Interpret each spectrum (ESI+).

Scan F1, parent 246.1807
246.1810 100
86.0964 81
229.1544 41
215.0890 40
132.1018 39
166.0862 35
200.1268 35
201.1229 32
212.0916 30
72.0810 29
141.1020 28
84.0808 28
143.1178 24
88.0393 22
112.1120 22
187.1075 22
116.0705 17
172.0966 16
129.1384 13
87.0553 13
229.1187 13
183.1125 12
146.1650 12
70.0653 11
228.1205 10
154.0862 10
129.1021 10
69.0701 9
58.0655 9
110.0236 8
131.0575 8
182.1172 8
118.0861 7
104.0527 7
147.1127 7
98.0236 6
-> Likely formula C11H23N3O3 ([M+H]+, ion C11H24N3O3+). Estimated probability 0.96. Eluted at 30 s.
Peaks: 58.0655 C3H8N+; 69.0701 C5H9+; 70.0653 C4H8N+; 72.0810 C4H10N+; 84.0808 C5H10N+; 86.0964 C5H12N+; 87.0553 C3H7N2O+; 88.0393 C3H6NO2+; 98.0236 C4H4NO2+; 110.0236 C5H4NO2+; 112.1120 C7H14N+; 116.0705 C5H10NO2+; 118.0861 C5H12NO2+; 129.1021 C6H13N2O+; 129.1384 C7H17N2+; 132.1018 C6H14NO2+; 141.1020 C7H13N2O+; 143.1178 C7H15N2O+; 146.1650 C7H20N3+; 147.1127 C6H15N2O2+ loss of C5H9NO; 154.0862 C8H12NO2+ loss of C3H12N2O; 172.0966 C8H14NO3+ loss of C3H10N2; 182.1172 C10H16NO2+ loss of CH8N2O; 183.1125 C9H15N2O2+ loss of C2H9NO; 187.1075 C8H15N2O3+ loss of C3H9N; 201.1229 C9H17N2O3+ loss of C2H7N; 229.1544 C11H21N2O3+ loss of NH3; 246.1810 C11H24N3O3+ (precursor)
Chance of each structure for C11H23N3O3 [M+H]+: N8-succinylspermidine, NCCCNCCCCNC(=O)CCC(=O)O, p=0.13; something else, p=0.87

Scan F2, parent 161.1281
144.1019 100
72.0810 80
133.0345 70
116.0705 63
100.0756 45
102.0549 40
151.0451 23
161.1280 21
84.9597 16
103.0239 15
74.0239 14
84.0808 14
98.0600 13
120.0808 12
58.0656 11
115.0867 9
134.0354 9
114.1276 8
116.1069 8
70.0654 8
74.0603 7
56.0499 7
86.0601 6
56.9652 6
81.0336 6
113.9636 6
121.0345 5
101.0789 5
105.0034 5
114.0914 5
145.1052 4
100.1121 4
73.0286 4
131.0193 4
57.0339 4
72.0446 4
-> Ion formula C7H17N2O2+; adduct and structure open. Estimated probability 1.00. Eluted at 31 s.
Peaks: 56.0499 C3H6N+; 58.0656 C3H8N+; 70.0654 C4H8N+ loss of C3H9NO2; 72.0810 C4H10N+ loss of C3H7NO2; 73.0286 C3H5O2+ loss of C4H12N2; 74.0239 C2H4NO2+ loss of C5H13N; 74.0603 C3H8NO+ loss of C4H9NO; 81.0336 C5H5O+ loss of C2H12N2O; 84.0808 C5H10N+ loss of C2H7NO2; 86.0601 C4H8NO+ loss of C3H9NO; 98.0600 C5H8NO+ loss of C2H9NO; 100.0756 C5H10NO+ loss of C2H7NO; 100.1121 C6H14N+ loss of CH3NO2; 102.0549 C4H8NO2+ loss of C3H9N; 114.0914 C6H12NO+ loss of CH5NO; 115.0867 C5H11N2O+ loss of C2H6O; 116.0705 C5H10NO2+ loss of C2H7N; 116.1069 C6H14NO+ loss of CH3NO; 144.1019 C7H14NO2+ loss of NH3; 161.1280 C7H17N2O2+ (precursor)

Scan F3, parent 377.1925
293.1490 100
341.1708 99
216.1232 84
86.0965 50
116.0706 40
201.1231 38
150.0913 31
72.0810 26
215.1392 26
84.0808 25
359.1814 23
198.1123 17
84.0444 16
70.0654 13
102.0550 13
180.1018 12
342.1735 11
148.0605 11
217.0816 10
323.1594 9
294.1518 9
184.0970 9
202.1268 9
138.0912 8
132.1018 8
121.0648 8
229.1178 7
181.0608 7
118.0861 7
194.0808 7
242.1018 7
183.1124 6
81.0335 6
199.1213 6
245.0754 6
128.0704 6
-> Likely formula C16H28N2O8 ([M+H]+, ion C16H29N2O8+). Class: Carboxylic acids and derivatives. Estimated probability 0.93. Eluted at 34 s.
Peaks: 70.0654 C4H8N+; 72.0810 C4H10N+; 81.0335 C5H5O+; 84.0444 C4H6NO+; 84.0808 C5H10N+; 86.0965 C5H12N+; 102.0550 C4H8NO2+; 116.0706 C5H10NO2+; 118.0861 C5H12NO2+; 121.0648 C8H9O+; 128.0704 C6H10NO2+; 132.1018 C6H14NO2+; 138.0912 C8H12NO+; 148.0605 C5H10NO4+; 150.0913 C9H12NO+; 180.1018 C10H14NO2+; 181.0608 C8H9N2O3+; 183.1124 C9H15N2O2+; 184.0970 C9H14NO3+; 194.0808 C10H12NO3+; 198.1123 C10H16NO3+; 201.1231 C9H17N2O3+; 215.1392 C10H19N2O3+; 216.1232 C10H18NO4+; 217.0816 C8H13N2O5+; 229.1178 C10H17N2O4+; 242.1018 C11H16NO5+; 245.0754 C9H13N2O6+; 293.1490 C15H21N2O4+ loss of CH8O4; 323.1594 C16H23N2O5+ loss of 3 H2O; 341.1708 C16H25N2O6+ loss of 2 H2O; 359.1814 C16H27N2O7+ loss of H2O

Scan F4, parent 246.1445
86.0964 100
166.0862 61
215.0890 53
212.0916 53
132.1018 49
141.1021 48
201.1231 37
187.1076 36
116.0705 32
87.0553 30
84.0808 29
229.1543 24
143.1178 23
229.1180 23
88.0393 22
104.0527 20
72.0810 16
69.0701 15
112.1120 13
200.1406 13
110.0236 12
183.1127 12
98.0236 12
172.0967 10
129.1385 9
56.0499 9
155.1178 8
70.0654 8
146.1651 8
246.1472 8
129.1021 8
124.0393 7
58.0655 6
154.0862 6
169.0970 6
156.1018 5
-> Level 3: related to the [M+H]+ ion of aspartylleucine, CC(C)CC(NC(=O)C(N)CC(=O)O)C(=O)O, with +HN -O (-0.9840 Da). Likely C10H19N3O4, observed as [M+H]+. Treat the relationship as a lead only. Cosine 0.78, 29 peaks. Eluted at 35 s.
Peaks: 56.0499 C3H6N+; 69.0701 C5H9+; 70.0654 C4H8N+; 72.0810 C4H10N+; 84.0808 C5H10N+; 86.0964 C5H12N+; 87.0553 C3H7N2O+; 88.0393 C3H6NO2+; 98.0236 C4H4NO2+; 110.0236 C5H4NO2+; 116.0705 C5H10NO2+; 124.0393 C6H6NO2+; 129.1021 C6H13N2O+; 132.1018 C6H14NO2+; 141.1021 C7H13N2O+; 143.1178 C7H15N2O+; 155.1178 C8H15N2O+ loss of C2H5NO3; 156.1018 C8H14NO2+ loss of C2H6N2O2; 166.0862 C9H12NO2+ loss of CH8N2O2; 169.0970 C8H13N2O2+ loss of C2H7NO2; 183.1127 C9H15N2O2+ loss of CH5NO2; 187.1076 C8H15N2O3+ loss of C2H5NO; 201.1231 C9H17N2O3+ loss of CH3NO; 229.1180 C10H17N2O4+ loss of NH3; 246.1472 C10H20N3O4+ (precursor)

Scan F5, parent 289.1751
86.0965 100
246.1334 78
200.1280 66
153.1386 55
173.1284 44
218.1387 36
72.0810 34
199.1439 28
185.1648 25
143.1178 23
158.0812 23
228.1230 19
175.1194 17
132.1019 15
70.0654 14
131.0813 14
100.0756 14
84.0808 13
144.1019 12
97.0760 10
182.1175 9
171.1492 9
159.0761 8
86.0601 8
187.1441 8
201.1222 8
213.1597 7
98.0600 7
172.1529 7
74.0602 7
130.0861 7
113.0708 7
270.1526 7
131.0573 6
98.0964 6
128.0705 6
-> Likely formula C13H24N2O5 ([M+H]+, ion C13H25N2O5+). Class: Carboxylic acids and derivatives. Estimated probability 0.98. Eluted at 35 s.
Peaks: 70.0654 C4H8N+; 72.0810 C4H10N+; 74.0602 C3H8NO+; 84.0808 C5H10N+; 86.0601 C4H8NO+; 86.0965 C5H12N+; 97.0760 C5H9N2+; 98.0600 C5H8NO+; 98.0964 C6H12N+; 100.0756 C5H10NO+; 113.0708 C5H9N2O+; 128.0705 C6H10NO2+; 130.0861 C6H12NO2+; 131.0813 C5H11N2O2+; 132.1019 C6H14NO2+; 143.1178 C7H15N2O+; 144.1019 C7H14NO2+; 153.1386 C9H17N2+; 158.0812 C7H12NO3+; 159.0761 C6H11N2O3+; 171.1492 C9H19N2O+; 173.1284 C8H17N2O2+; 182.1175 C10H16NO2+; 185.1648 C10H21N2O+; 187.1441 C9H19N2O2+; 199.1439 C10H19N2O2+ loss of C3H6O3; 200.1280 C10H18NO3+ loss of C3H7NO2; 201.1222 C9H17N2O3+ loss of C4H8O2; 213.1597 C11H21N2O2+ loss of C2H4O3; 218.1387 C10H20NO4+ loss of C3H5NO; 228.1230 C11H18NO4+ loss of C2H7NO; 246.1334 C11H20NO5+ loss of C2H5N

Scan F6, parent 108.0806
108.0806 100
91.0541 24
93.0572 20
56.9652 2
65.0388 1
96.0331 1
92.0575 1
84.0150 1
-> Likely formula C7H9N ([M+H]+, ion C7H10N+). Class: Benzene and substituted derivatives. Estimated probability 0.99. Eluted at 36 s.
Peaks: 65.0388 C5H5+ loss of C2H5N; 91.0541 C7H7+ loss of NH3; 93.0572 C6H7N+•; 108.0806 C7H10N+ (precursor)
Chance of each structure for C7H9N [M+H]+: 4-Methylaniline, Cc1ccc(N)cc1, p=0.19; o-Toluidine, Cc1ccccc1N, p=0.15; something else, p=0.66

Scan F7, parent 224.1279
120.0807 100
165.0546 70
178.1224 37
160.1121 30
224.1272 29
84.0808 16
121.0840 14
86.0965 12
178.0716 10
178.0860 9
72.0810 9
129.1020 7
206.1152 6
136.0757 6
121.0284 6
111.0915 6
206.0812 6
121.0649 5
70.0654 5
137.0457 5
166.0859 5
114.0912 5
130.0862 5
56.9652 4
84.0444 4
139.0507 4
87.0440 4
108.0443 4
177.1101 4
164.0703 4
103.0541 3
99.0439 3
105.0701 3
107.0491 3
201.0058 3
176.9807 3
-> Ion formula C12H18NO3+; adduct and structure open. Estimated probability 1.00. Eluted at 36 s.
Peaks: 70.0654 C4H8N+; 72.0810 C4H10N+; 84.0444 C4H6NO+; 84.0808 C5H10N+; 86.0965 C5H12N+; 114.0912 C6H12NO+; 120.0807 C8H10N+; 121.0284 C7H5O2+; 121.0649 C8H9O+; 130.0862 C6H12NO2+ loss of C6H6O; 136.0757 C8H10NO+ loss of C4H8O2; 160.1121 C11H14N+ loss of CH2O2 + H2O; 165.0546 C9H9O3+ loss of C3H9N; 166.0859 C9H12NO2+ loss of C3H6O; 178.0860 C10H12NO2+ loss of C2H6O; 178.1224 C11H16NO+ loss of CH2O2; 224.1272 C12H18NO3+ (precursor)

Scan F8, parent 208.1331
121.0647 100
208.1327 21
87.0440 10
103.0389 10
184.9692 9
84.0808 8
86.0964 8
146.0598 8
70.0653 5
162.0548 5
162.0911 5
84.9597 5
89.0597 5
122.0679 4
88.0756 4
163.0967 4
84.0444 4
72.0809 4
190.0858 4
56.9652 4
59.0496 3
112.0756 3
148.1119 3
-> Ion formula C12H18NO2+; adduct and structure open. Estimated probability 1.00. Eluted at 36 s.
Peaks: 70.0653 C4H8N+; 84.0808 C5H10N+; 86.0964 C5H12N+; 87.0440 C4H7O2+; 88.0756 C4H10NO+; 121.0647 C8H9O+ loss of C4H9NO; 146.0598 C9H8NO+ loss of C3H10O; 162.0911 C10H12NO+ loss of C2H6O; 208.1327 C12H18NO2+ (precursor)

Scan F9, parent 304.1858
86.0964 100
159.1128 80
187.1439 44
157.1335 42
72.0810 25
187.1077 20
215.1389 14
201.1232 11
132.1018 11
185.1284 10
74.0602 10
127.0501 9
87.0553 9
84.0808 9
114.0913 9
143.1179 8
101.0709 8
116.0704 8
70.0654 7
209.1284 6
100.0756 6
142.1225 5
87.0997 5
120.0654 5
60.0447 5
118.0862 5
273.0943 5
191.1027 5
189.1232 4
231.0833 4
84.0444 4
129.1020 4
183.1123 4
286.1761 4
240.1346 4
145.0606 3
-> Likely formula C13H25N3O5 ([M+H]+, ion C13H26N3O5+). Class: Polypeptides. Estimated probability 0.99. Eluted at 36 s.
Peaks: 60.0447 C2H6NO+; 70.0654 C4H8N+; 72.0810 C4H10N+; 74.0602 C3H8NO+; 84.0444 C4H6NO+; 84.0808 C5H10N+; 86.0964 C5H12N+; 87.0553 C3H7N2O+; 100.0756 C5H10NO+; 101.0709 C4H9N2O+; 114.0913 C6H12NO+; 116.0704 C5H10NO2+; 118.0862 C5H12NO2+; 120.0654 C4H10NO3+; 127.0501 C5H7N2O2+; 129.1020 C6H13N2O+; 132.1018 C6H14NO2+; 142.1225 C8H16NO+; 143.1179 C7H15N2O+; 157.1335 C8H17N2O+; 159.1128 C7H15N2O2+; 183.1123 C9H15N2O2+; 185.1284 C9H17N2O2+; 187.1077 C8H15N2O3+; 187.1439 C9H19N2O2+; 189.1232 C8H17N2O3+; 191.1027 C7H15N2O4+; 201.1232 C9H17N2O3+; 209.1284 C11H17N2O2+ loss of C2H9NO3; 215.1389 C10H19N2O3+ loss of C3H7NO2

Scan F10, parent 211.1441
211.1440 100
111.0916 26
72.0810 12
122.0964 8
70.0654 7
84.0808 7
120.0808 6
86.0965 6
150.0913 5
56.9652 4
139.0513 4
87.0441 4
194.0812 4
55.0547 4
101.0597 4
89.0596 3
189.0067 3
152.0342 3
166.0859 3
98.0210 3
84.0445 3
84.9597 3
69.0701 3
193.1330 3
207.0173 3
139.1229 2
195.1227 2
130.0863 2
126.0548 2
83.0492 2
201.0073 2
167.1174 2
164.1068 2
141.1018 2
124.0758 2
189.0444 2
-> Ion formula C11H19N2O2+; adduct and structure open. Estimated probability 0.99. Eluted at 36 s.
Peaks: 55.0547 C4H7+; 69.0701 C5H9+; 70.0654 C4H8N+; 72.0810 C4H10N+; 83.0492 C5H7O+; 84.0445 C4H6NO+; 84.0808 C5H10N+; 86.0965 C5H12N+; 87.0441 C4H7O2+; 101.0597 C5H9O2+; 111.0916 C6H11N2+; 120.0808 C8H10N+ loss of C3H9NO2; 122.0964 C8H12N+ loss of C3H7NO2; 124.0758 C7H10NO+ loss of C4H9NO; 126.0548 C6H8NO2+ loss of C5H11N; 130.0863 C6H12NO2+ loss of C5H7N; 139.1229 C8H15N2+ loss of C3H4O2; 141.1018 C7H13N2O+ loss of C4H6O; 150.0913 C9H12NO+ loss of C2H7NO; 164.1068 C10H14NO+ loss of CH5NO; 166.0859 C9H12NO2+ loss of C2H7N; 167.1174 C9H15N2O+ loss of C2H4O; 193.1330 C11H17N2O+ loss of H2O; 211.1440 C11H19N2O2+ (precursor)

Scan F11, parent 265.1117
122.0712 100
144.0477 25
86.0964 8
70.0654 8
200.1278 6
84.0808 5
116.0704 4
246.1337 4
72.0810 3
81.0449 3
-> Ion formula C12H17N4OS+; adduct and structure open. Class: Diazines. Estimated probability 1.00. Eluted at 36 s.
Peaks: 70.0654 C4H8N+; 84.0808 C5H10N+; 86.0964 C5H12N+; 122.0712 C6H8N3+; 144.0477 C6H10NOS+

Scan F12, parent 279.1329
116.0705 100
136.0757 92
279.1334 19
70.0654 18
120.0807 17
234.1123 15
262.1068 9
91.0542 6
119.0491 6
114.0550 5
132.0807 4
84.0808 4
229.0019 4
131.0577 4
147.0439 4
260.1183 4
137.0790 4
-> Neutral formula C14H18N2O4 ([M+H]+); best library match tyrosyl-proline, SMILES NC(Cc1ccc(O)cc1)C(=O)N1CCCC1C(=O)O. Eluted at 37 s.
Peaks: 70.0654 C4H8N+ pyrrolinium (proline/pyrrolidine immonium); 84.0808 C5H10N+; 91.0542 C7H7+ benzyl/tropylium; 114.0550 C5H8NO2+ (piece *N1CCCC1C(=O)O); 116.0705 C5H10NO2+ (piece *N1CCCC1C(=O)O); 119.0491 C8H7O+; 120.0807 C8H10N+ phenylalanine immonium; 132.0807 C9H10N+; 136.0757 C8H10NO+ tyrosine immonium; 147.0439 C9H7O2+; 234.1123 C13H16NO3+ loss of CH3NO; 262.1068 C14H16NO4+ loss of NH3; 279.1334 C14H19N2O4+ (precursor)

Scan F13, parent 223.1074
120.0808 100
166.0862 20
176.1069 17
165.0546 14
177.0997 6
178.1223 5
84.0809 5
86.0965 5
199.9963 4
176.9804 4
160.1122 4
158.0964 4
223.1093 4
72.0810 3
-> Tentative: Glycyl-L-phenylalanine (C11H14N2O3, [M+H]+), NCC(=O)NC(Cc1ccccc1)C(=O)O, or a close isomer. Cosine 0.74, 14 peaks. Eluted at 38 s.
Peaks: 72.0810 C4H10N+; 84.0809 C5H10N+; 86.0965 C5H12N+; 120.0808 C8H10N+; 165.0546 C9H9O3+ loss of C2H6N2; 166.0862 C9H12NO2+ loss of C2H3NO; 223.1093 C11H15N2O3+ (precursor)

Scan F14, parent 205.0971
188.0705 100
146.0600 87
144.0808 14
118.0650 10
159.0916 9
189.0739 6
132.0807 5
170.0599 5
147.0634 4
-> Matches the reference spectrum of Tryptophan. Formula C11H12N2O2, ion [M+H]+, structure NC(Cc1c[nH]c2ccccc12)C(=O)O. Alternative with the same formula: O=C(O)CNCc1c[nH]c2ccccc12. Compound class: Indoles and derivatives. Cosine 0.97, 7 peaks. Eluted at 42 s.
Peaks: 118.0650 C8H8N+ loss of C3H5NO2; 132.0807 C9H10N+ loss of C2H3NO2; 144.0808 C10H10N+ loss of CH3NO2; 146.0600 C9H8NO+ loss of C2H5NO; 159.0916 C10H11N2+ loss of CH2O2; 170.0599 C11H8NO+ loss of H2O + NH3; 188.0705 C11H10NO2+ loss of NH3

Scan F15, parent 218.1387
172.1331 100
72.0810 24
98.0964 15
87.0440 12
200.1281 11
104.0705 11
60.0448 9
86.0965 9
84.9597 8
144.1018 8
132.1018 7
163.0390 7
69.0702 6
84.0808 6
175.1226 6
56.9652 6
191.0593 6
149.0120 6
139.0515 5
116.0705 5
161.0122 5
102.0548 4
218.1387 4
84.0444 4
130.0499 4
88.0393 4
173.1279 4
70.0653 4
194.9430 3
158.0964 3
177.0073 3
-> Ion formula C10H20NO4+; adduct and structure open. Class: Carboxylic acids and derivatives. Estimated probability 1.00. Eluted at 43 s.
Peaks: 60.0448 C2H6NO+; 69.0702 C5H9+; 72.0810 C4H10N+; 84.0444 C4H6NO+; 84.0808 C5H10N+; 86.0965 C5H12N+; 87.0440 C4H7O2+; 98.0964 C6H12N+; 102.0548 C4H8NO2+; 104.0705 C4H10NO2+; 116.0705 C5H10NO2+; 130.0499 C5H8NO3+ loss of C5H12O; 132.1018 C6H14NO2+ loss of C4H6O2; 144.1018 C7H14NO2+ loss of C3H6O2; 172.1331 C9H18NO2+ loss of CH2O2; 200.1281 C10H18NO3+ loss of H2O; 218.1387 C10H20NO4+ (precursor)

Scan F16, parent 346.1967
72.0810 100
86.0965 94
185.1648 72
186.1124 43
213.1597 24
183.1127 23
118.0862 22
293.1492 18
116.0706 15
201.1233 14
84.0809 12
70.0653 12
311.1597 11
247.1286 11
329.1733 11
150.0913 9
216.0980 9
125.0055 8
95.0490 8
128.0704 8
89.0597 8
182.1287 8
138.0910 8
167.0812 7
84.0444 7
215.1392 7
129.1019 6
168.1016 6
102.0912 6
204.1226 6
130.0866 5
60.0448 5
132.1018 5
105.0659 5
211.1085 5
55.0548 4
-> Likely formula C15H27N3O6 ([M+H]+, ion C15H28N3O6+). Class: Polypeptides. Estimated probability 0.96. Eluted at 45 s.
Peaks: 55.0548 C4H7+; 60.0448 C2H6NO+; 70.0653 C4H8N+; 72.0810 C4H10N+; 84.0444 C4H6NO+; 84.0809 C5H10N+; 86.0965 C5H12N+; 89.0597 C4H9O2+; 95.0490 C6H7O+; 102.0912 C5H12NO+; 105.0659 C3H9N2O2+; 116.0706 C5H10NO2+; 118.0862 C5H12NO2+; 128.0704 C6H10NO2+; 129.1019 C6H13N2O+; 130.0866 C6H12NO2+; 132.1018 C6H14NO2+; 138.0910 C8H12NO+; 150.0913 C9H12NO+; 167.0812 C8H11N2O2+; 168.1016 C9H14NO2+; 182.1287 C9H16N3O+; 183.1127 C9H15N2O2+; 185.1648 C10H21N2O+; 186.1124 C9H16NO3+; 201.1233 C9H17N2O3+; 204.1226 C9H18NO4+; 211.1085 C10H15N2O3+; 213.1597 C11H21N2O2+; 215.1392 C10H19N2O3+; 216.0980 C8H14N3O4+; 247.1286 C10H19N2O5+ loss of C5H9NO; 293.1492 C15H21N2O4+ loss of 2 H2O + NH3; 311.1597 C15H23N2O5+ loss of H2O + NH3
Chance of each structure for C15H27N3O6 [M+H]+: Val-Leu-Asp, CC(C)CC(NC(=O)C(N)C(C)C)C(=O)NC(CC(=O)O)C(=O)O, p=0.07; Val-Ile-Asp, CCC(C)C(NC(=O)C(N)C(C)C)C(=O)NC(CC(=O)O)C(=O)O, p=0.04; something else, p=0.89

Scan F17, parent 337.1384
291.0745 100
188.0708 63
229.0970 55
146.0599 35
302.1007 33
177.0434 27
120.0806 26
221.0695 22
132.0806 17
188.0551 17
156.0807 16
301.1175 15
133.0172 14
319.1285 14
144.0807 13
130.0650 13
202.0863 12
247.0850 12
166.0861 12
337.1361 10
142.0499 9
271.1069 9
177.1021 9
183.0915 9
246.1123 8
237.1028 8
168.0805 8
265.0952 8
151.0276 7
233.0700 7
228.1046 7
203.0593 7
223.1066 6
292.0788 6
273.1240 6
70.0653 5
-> Likely formula C16H20N2O6 ([M+H]+, ion C16H21N2O6+). Estimated probability 0.96. Eluted at 49 s.
Peaks: 70.0653 C4H8N+; 120.0806 C8H10N+; 130.0650 C9H8N+; 132.0806 C9H10N+; 142.0499 C6H8NO3+; 144.0807 C10H10N+; 146.0599 C9H8NO+; 156.0807 C11H10N+; 166.0861 C9H12NO2+; 168.0805 C12H10N+; 177.1021 C10H13N2O+; 183.0915 C12H11N2+; 188.0551 C7H10NO5+; 188.0708 C11H10NO2+; 202.0863 C12H12NO2+; 223.1066 C11H15N2O3+; 229.0970 C13H13N2O2+; 233.0700 C15H9N2O+; 237.1028 C15H13N2O+; 246.1123 C14H16NO3+ loss of C2H5NO3; 247.0850 C13H13NO4+•; 271.1069 C15H15N2O3+ loss of CH6O3; 273.1240 C15H17N2O3+ loss of CH2O2 + H2O; 291.0745 C14H13NO6+•; 301.1175 C16H17N2O4+ loss of 2 H2O; 302.1007 C16H16NO5+ loss of H2O + NH3; 319.1285 C16H19N2O5+ loss of H2O; 337.1361 C16H21N2O6+ (precursor)

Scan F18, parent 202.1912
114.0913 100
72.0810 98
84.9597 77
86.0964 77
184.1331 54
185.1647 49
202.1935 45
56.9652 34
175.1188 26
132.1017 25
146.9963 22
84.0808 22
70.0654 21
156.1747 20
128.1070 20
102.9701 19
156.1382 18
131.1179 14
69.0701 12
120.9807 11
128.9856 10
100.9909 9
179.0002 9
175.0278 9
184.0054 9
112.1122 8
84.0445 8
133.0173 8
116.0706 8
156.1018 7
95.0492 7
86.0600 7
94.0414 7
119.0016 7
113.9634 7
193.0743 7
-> Likely formula C10H23N3O ([M+H]+, ion C10H24N3O+). Estimated probability 0.95. Eluted at 55 s.
Peaks: 69.0701 C5H9+; 70.0654 C4H8N+; 72.0810 C4H10N+; 84.0445 C4H6NO+; 84.0808 C5H10N+; 86.0600 C4H8NO+; 86.0964 C5H12N+; 95.0492 C6H7O+; 112.1122 C7H14N+ loss of C3H10N2O; 114.0913 C6H12NO+ loss of C4H12N2; 128.1070 C7H14NO+ loss of C3H10N2; 131.1179 C6H15N2O+ loss of C4H9N; 156.1382 C9H18NO+ loss of CH6N2; 185.1647 C10H21N2O+ loss of NH3; 202.1935 C10H24N3O+ (precursor)
Chance of each structure for C10H23N3O [M+H]+: N-[4-(4-aminobutylamino)butyl]acetamide, CC(=O)NCCCCNCCCCN, p=0.11; N-[3-(4-aminobutylamino)propyl]propanamide, CCC(=O)NCCCNCCCCN (in silico), p=0.03; something else, p=0.86

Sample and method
Organism or sample type: Homo sapiens
Instrument: Q Exactive
Study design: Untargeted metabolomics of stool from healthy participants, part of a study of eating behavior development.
Material: stool
Extract: ethanol-water (9:1)
Method: C18 RP-UHPLC, Q Exactive, positive mode
Clinical group: healthy
Title: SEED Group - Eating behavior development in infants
Keywords: Metabolomics
